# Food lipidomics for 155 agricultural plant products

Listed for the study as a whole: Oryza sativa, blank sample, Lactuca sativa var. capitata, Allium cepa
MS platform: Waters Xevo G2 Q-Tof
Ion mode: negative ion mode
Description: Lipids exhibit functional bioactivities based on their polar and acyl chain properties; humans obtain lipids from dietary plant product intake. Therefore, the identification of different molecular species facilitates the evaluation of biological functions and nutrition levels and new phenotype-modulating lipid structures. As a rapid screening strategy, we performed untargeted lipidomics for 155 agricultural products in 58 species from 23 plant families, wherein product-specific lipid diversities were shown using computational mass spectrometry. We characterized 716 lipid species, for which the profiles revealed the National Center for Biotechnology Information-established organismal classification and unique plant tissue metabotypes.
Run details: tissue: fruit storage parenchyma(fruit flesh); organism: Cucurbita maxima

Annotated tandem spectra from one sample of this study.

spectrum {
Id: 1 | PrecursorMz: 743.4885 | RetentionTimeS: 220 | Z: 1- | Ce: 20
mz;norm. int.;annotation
152.9967;10;C3H6O5P-
227.0314;4;C6H12O7P-
255.2320;96;C16H31O2-
256.2334;13;
277.2163;66;C18H29O2-
278.2091;5;
278.2220;10;
279.2245;3;
413.1968;3;
465.2551;3;
505.2592;8;C24H42O9P-
743.4858;100;precursor
}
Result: PG 16:0_18:3, C40H73O10P, [M-H]-; phosphatidylglycerol (or its isomer BMP) by its class-specific fragments.

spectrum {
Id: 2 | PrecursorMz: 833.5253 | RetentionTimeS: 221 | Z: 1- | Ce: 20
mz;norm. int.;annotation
152.9913;5;
222.9920;2;
223.0086;2;C6H7O9-
241.0155;19;
243.0192;1;
255.2335;20;C16H31O2-
256.2359;2;
257.2418;1;
279.2310;23;C18H31O2-
280.2198;1;
297.0353;1;
297.0526;1;
391.2225;7;
392.2338;2;
415.2248;1;
553.2764;9;C25H46O11P-
554.2697;2;
555.2903;1;C25H48O11P-
571.2864;2;C25H48O12P-
572.3102;1;
577.2781;2;C27H46O11P-
833.5200;100;precursor
}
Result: Likely formula C43H79O13P ([M-H]-, ion C43H78O13P-). Class: Glycerophospholipids.

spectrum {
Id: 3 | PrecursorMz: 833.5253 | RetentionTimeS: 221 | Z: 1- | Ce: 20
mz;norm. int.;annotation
152.9942;5;C3H6O5P-
223.0010;5;C6H8O7P-
241.0123;22;
255.2333;25;C16H31O2-
256.2330;4;
256.2480;1;
259.0209;1;
279.2312;29;C18H31O2-
280.2418;8;
297.0435;3;
315.0625;1;
391.2046;2;
391.2270;6;
392.2296;4;
409.2325;1;
553.2633;2;
553.2950;4;C22H50O13P-
554.2895;7;
571.2925;3;C25H48O12P-
577.2974;1;C24H50O13P-
791.2668;2;
833.5204;100;precursor
}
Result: Likely formula C43H79O13P ([M-H]-, ion C43H78O13P-). Class: Glycerophospholipids.

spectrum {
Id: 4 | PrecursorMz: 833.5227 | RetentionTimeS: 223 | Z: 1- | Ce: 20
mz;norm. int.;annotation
152.9929;4;
153.0014;2;
223.0004;5;C6H8O7P-
241.0117;16;
243.0063;2;
255.2311;23;C16H31O2-
256.2383;5;
259.0266;2;C13H7O6-
279.2343;29;C18H31O2-
280.2330;6;
297.0417;2;
315.0481;2;
391.2264;10;
409.2247;1;
415.2319;2;
553.2830;10;
554.2778;2;
554.4633;2;
560.4553;2;
571.3026;3;C29H48O9P-
577.2782;1;
833.5175;100;precursor
}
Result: [M-H]- of PI 16:0_18:2, C43H79O13P (rule-based lipid annotation).

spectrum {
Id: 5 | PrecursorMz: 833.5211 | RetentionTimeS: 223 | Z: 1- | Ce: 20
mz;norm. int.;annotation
152.9969;5;C3H6O5P-
222.9891;2;
223.0038;5;
241.0117;24;
255.2349;28;C16H31O2-
256.2393;7;
259.0101;1;
259.0276;1;
279.2341;31;C18H31O2-
280.2438;5;
297.0430;4;C16H9O6-
315.0458;2;
391.2304;11;
392.2310;2;
409.2384;1;
413.3304;2;
553.2510;1;
553.2892;5;
554.3004;1;
595.2811;3;
795.8369;2;
833.5223;100;precursor
}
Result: Lipid: PI 16:0_18:2 (C43H79O13P, [M-H]-). Chain lengths come from the fragments; sn-positions and double-bond positions are open.

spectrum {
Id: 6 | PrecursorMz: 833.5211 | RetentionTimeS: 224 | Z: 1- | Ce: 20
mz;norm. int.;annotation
152.9963;5;C3H6O5P-
171.1066;1;
222.9975;5;
223.9995;1;
241.0134;15;
253.2215;1;
255.2305;21;C16H31O2-
256.2364;3;
279.2336;20;C18H31O2-
280.2250;2;
280.2369;4;
281.2375;1;
297.0459;1;
391.2308;6;
392.2315;1;
409.2295;1;
553.2748;8;C25H46O11P-
554.3818;1;
571.3024;4;C29H48O9P-
572.2872;1;
577.2997;1;C24H50O13P-
833.5205;100;precursor
}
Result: [M-H]- of PI 16:0_18:2, C43H79O13P (rule-based lipid annotation).

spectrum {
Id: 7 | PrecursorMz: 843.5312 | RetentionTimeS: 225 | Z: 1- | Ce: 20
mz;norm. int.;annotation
106.9839;1;
139.0250;1;C3H7O6-
164.9845;1;
176.8528;1;
182.1263;1;
216.8949;1;
222.1470;1;
225.0070;10;C6H9O7S-
226.0002;1;
279.2338;1;C18H31O2-
285.0526;1;
341.4211;1;
383.0960;1;
505.1555;1;
561.2726;3;C27H45O10S-
714.5489;1;
747.0463;1;
784.5177;1;
796.5021;1;
828.8474;1;
843.5349;100;precursor
}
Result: sulfoquinovosyldiacylglycerol; SQDG 36:3; C45H80O12S; [M-H]-. Only the total of carbons and double bonds is known.

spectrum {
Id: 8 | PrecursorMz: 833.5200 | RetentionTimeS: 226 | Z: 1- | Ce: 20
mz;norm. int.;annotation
134.9820;2;
152.9967;4;C3H6O5P-
223.0077;4;C6H7O9-
241.0156;8;
255.1998;2;C15H27O3-
255.2331;17;C16H31O2-
255.2517;3;
259.0287;3;
260.0165;3;
260.9109;2;
279.2347;15;C18H31O2-
297.0325;3;
315.0527;1;C16H11O7-
391.2260;20;
391.2654;2;
553.2755;16;C25H46O11P-
554.2719;6;
571.2838;3;C25H48O12P-
577.2787;4;C27H46O11P-
578.2966;2;
670.4710;3;
833.5163;100;precursor
}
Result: The ion is C43H78O13P-. Class: Glycerophospholipids.

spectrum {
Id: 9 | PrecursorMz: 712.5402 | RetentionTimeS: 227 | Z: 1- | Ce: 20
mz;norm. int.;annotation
101.0129;8;
101.0231;31;C4H5O3-
119.0330;11;
131.0377;4;
143.0358;6;C6H7O4-
161.0376;4;
179.0570;14;C6H11O6-
253.2204;7;C16H29O2-
253.2350;5;
278.2519;4;C18H32NO-
279.2498;7;
296.2680;8;
306.2523;8;
324.2506;6;
341.2823;6;C24H37O-
502.4565;6;
532.4753;64;C34H62NO3-
533.4794;24;
534.4775;9;C30H64NO6-
550.4838;40;C34H64NO4-
552.4947;5;C34H66NO4-
712.5391;100;precursor
}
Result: The ion is C40H74NO9-. Class: Sphingolipids.

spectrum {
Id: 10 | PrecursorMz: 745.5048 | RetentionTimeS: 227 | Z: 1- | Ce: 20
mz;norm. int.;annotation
152.9922;5;
153.0026;3;
255.2327;100;C16H31O2-
256.2348;17;
279.2318;58;C18H31O2-
280.2368;9;
415.2177;3;
507.2706;4;C24H44O9P-
745.5048;53;precursor
}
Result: The ion is C40H74O10P-. Class: Glycerophospholipids.

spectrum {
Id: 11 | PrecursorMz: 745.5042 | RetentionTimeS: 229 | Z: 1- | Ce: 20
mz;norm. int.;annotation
152.9930;8;
255.2322;100;C16H31O2-
256.2354;20;
279.2316;80;C18H31O2-
280.2358;14;
415.2290;4;C21H36O6P-
745.5017;76;precursor
}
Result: The ion is C40H74O10P-. Class: Glycerophospholipids.

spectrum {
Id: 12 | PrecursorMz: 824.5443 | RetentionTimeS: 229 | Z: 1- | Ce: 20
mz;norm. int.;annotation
168.0446;5;
235.0052;12;
242.0792;3;
277.1818;5;C17H25O3-
277.2170;80;C18H29O2-
278.2199;9;
279.2283;51;
279.2434;43;
280.2336;28;
502.2893;6;C25H45NO7P-
504.2737;4;C24H43NO8P-
504.3068;7;C25H47NO7P-
764.4279;4;
764.5234;100;C43H75NO8P- loss of C2H4O2
765.5284;39;
765.6651;3;
766.5518;10;
824.5485;11;precursor
}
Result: Likely formula C44H78NO8P ([M+HCOO]-, ion C45H79NO10P-). Class: Glycerophospholipids.

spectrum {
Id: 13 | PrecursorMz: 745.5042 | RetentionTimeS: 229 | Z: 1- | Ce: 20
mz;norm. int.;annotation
152.9947;9;C3H6O5P-
171.0058;7;C3H8O6P-
255.2325;100;C16H31O2-
256.2351;20;
279.2328;78;C18H31O2-
280.2378;13;
507.2918;3;
745.5052;80;precursor
}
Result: Head-group and chain ions give phosphatidylglycerol (or its isomer BMP): PG 16:0_18:2, C40H75O10P, [M-H]-.

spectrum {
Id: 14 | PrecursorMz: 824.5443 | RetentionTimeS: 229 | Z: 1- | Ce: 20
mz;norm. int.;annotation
277.2186;100;C18H29O2-
278.2221;8;
279.2324;76;C18H31O2-
279.2590;34;
280.2433;16;
502.2932;6;C25H45NO7P-
722.4606;3;
764.5305;93;
765.5309;29;
766.5093;8;C42H73NO9P- loss of C3H6O
}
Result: Head-group and chain ions give phosphatidylcholine: PC 18:2_18:3, C44H78NO8P, [M+HCOO]-. Double-bond positions are not determined.

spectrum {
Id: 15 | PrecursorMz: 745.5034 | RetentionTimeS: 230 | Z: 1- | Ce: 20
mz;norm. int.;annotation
152.9963;6;C3H6O5P-
171.0080;3;
255.2343;96;C16H31O2-
256.2373;13;
279.2349;74;C18H31O2-
280.2343;10;
415.2331;3;
507.2685;3;
745.5023;100;precursor
}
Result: Lipid: PG 16:0_18:2 (C40H75O10P, [M-H]-).

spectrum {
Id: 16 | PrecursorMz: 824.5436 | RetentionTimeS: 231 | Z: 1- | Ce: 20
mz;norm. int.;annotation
148.9792;5;
227.0039;3;
277.1841;5;
277.2169;100;C18H29O2-
278.2347;13;C14H32NO4-
279.2379;84;
280.2374;16;
281.2548;7;
566.3043;14;
567.1302;5;
568.3307;11;C26H51NO10P-
764.4708;14;
764.5269;76;C43H75NO8P- loss of C2H4O2
765.5173;34;
765.5892;4;
766.5295;14;
822.5218;11;
}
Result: Likely formula C44H78NO8P ([M+HCOO]-, ion C45H79NO10P-). Class: Glycerophospholipids.

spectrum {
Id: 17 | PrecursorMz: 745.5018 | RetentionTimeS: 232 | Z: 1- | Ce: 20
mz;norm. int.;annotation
152.9969;5;C3H6O5P-
171.0053;8;C3H8O6P-
255.2356;100;C16H31O2-
256.2402;4;
279.2326;56;C18H31O2-
279.2604;3;
280.2233;8;
280.2560;4;
281.2387;6;
415.2203;5;
745.5063;62;precursor
}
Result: Lipid: PG 16:0_18:2 (C40H75O10P, [M-H]-). Chain lengths come from the fragments; sn-positions and double-bond positions are open.

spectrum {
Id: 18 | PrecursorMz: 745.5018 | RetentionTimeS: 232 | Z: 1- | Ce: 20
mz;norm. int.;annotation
153.0045;8;C3H5O7-
171.0024;3;
255.2309;100;C16H31O2-
256.2383;8;
279.1886;4;
279.2365;77;
280.2395;14;
281.2350;7;
618.7061;3;
745.5048;55;precursor
}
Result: Likely formula C40H75O10P ([M-H]-, ion C40H74O10P-). Class: Glycerophospholipids.

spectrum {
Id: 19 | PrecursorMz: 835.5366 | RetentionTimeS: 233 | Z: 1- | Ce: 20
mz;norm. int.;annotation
152.9980;4;
222.9991;3;C6H8O7P-
241.0091;21;
242.0136;2;
255.2329;28;C16H31O2-
256.2397;3;
281.2473;21;C18H33O2-
282.2535;5;
282.2736;1;
297.0307;2;C16H10O4P-
391.2288;11;
392.2347;1;
409.2346;2;
417.2400;2;
553.2782;11;C25H46O11P-
554.2845;3;
571.2852;1;C25H48O12P-
579.3141;2;C24H52O13P-
835.5355;100;precursor
}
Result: PI 16:0_18:1, C43H81O13P, [M-H]-; phosphatidylinositol by its class-specific fragments.

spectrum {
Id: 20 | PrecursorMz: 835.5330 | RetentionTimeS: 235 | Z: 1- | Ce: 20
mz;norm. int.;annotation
152.9951;3;C3H6O5P-
223.0023;3;
241.0140;20;
243.0228;1;
255.2358;26;C16H31O2-
256.2407;4;
281.2512;24;C18H33O2-
282.2494;7;
297.0457;2;
391.2232;14;
392.2237;2;
409.2253;2;C22H33O7-
417.2468;1;
503.3315;2;C23H52O9P-
553.2787;9;C25H46O11P-
554.2747;3;
571.2805;2;
571.3172;1;
579.3046;1;
580.2877;1;
835.5350;100;precursor
}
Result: [M-H]- of PI 16:0_18:1, C43H81O13P (rule-based lipid annotation).

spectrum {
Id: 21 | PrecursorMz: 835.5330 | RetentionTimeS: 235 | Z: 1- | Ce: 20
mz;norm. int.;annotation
134.9824;1;
152.9948;6;C3H6O5P-
223.0082;3;C6H7O9-
241.0150;17;
242.0158;1;
255.2336;16;C16H31O2-
256.2264;1;
256.2388;2;
259.0150;1;C13H8O4P-
281.2484;21;C18H33O2-
281.3207;1;
282.2559;3;
297.0421;1;C16H9O6-
391.2256;7;
392.2328;4;
417.2332;1;
553.2795;7;C25H46O11P-
554.2795;1;
571.2717;1;
835.5330;100;precursor
}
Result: Level 3: PI 16:0_18:1 | C43H81O13P | [M-H]-.

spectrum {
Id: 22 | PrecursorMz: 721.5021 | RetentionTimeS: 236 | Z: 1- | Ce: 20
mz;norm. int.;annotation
152.9977;6;C3H6O5P-
255.2333;100;C16H31O2-
256.2336;17;
721.5006;28;precursor
}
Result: phosphatidylglycerol (or its isomer BMP); PG 16:0_16:0; C38H75O10P; [M-H]-. Branching and the place of the chain on the backbone are not determined.

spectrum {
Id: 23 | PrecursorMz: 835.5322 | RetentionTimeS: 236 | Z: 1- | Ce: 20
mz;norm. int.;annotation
153.0003;7;
176.8507;1;
223.0098;4;C6H7O9-
241.0131;16;
242.0187;1;
243.0207;1;
255.2318;17;C16H31O2-
255.2541;1;
256.2403;1;
259.0150;1;C13H8O4P-
281.2454;26;
282.2525;3;
282.2717;1;
297.0349;4;
316.0624;1;
391.2277;10;
391.3191;1;
417.2462;1;
553.2781;11;C25H46O11P-
555.2839;2;
579.3010;3;
835.5305;100;precursor
}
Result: PI 16:0_18:1, C43H81O13P, [M-H]-; phosphatidylinositol by its class-specific fragments.

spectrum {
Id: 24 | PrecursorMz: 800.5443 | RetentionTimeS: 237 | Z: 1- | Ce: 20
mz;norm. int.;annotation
168.0431;4;
255.2347;48;C16H31O2-
256.2323;4;
277.2162;100;C18H29O2-
278.2244;31;
362.1062;39;
424.4606;3;
740.5237;69;C41H75NO8P- loss of C2H4O2
741.5206;31;
742.5175;11;
800.5557;12;
}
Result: phosphatidylcholine; PC 16:0_18:3; C42H78NO8P; [M+HCOO]-.

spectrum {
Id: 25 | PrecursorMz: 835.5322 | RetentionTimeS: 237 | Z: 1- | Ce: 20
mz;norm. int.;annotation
152.9942;2;C3H6O5P-
223.0003;4;C6H8O7P-
241.0111;17;C6H10O8P-
255.2328;27;C16H31O2-
256.2397;2;
281.2310;12;
281.2469;33;C18H33O2-
282.2529;3;
297.0399;3;
297.0552;2;
391.2213;5;
392.2312;2;
553.2585;3;
553.2881;6;
553.3303;2;
571.2910;2;C25H48O12P-
580.2982;1;
761.1393;1;
835.5300;100;precursor
}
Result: [M-H]- of PI 16:0_18:1, C43H81O13P (rule-based lipid annotation). Double-bond positions are not determined.
